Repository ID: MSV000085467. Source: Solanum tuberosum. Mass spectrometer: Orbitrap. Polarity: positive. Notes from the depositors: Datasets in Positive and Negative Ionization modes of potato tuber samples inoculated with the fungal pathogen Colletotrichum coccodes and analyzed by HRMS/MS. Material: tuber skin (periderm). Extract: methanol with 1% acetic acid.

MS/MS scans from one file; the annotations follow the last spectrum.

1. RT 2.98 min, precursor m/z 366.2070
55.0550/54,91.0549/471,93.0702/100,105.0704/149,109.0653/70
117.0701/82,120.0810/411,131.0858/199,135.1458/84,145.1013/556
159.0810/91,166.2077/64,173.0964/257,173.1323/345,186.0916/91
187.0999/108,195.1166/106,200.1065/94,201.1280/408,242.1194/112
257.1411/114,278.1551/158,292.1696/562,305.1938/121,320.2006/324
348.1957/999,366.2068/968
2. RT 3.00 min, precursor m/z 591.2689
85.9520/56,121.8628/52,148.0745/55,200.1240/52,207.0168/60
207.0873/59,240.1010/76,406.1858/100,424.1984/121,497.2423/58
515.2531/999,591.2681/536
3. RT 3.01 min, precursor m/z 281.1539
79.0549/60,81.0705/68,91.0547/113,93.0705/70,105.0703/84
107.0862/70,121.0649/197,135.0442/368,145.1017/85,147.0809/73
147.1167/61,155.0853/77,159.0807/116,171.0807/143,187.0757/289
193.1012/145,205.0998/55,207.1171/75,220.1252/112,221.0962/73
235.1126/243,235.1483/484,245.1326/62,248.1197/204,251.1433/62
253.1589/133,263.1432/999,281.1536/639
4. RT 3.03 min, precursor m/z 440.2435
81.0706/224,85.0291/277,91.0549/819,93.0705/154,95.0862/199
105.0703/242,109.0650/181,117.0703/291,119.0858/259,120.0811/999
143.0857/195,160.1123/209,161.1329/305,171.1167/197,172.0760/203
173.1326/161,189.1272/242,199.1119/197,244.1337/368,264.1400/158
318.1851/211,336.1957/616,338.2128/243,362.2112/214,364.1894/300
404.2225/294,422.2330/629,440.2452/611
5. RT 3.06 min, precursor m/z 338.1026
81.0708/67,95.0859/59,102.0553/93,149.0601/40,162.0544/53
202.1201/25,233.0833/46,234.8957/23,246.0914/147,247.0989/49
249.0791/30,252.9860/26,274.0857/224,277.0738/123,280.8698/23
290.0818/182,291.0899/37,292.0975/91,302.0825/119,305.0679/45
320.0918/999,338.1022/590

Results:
1 (366.2070): Fragments: 348.1957 C23H26NO2+, 292.1696 C20H22NO+, 145.1013 C11H13+. Composition C23H28NO3+; not identified further.
2 (591.2689): Composition C31H40N2NaO8+; not identified further. Another ion of the same compound would help confirm this.
3 (281.1539): Composition C19H21O2+; not identified further.
4 (440.2435): Peaks explained: 422.2330 C26H32NO4+, 120.0811 C8H10N+, 91.0549 C7H7+. Composition C26H34NO5+; not identified further.
5 (338.1026): Fragments: 320.0918 C19H14NO4+, 290.0818 C18H12NO3+, 274.0857 C18H12NO2+, 246.0914 C17H12NO+. Likely formula C19H15NO5 ([M+H]+, ion C19H16NO5+).
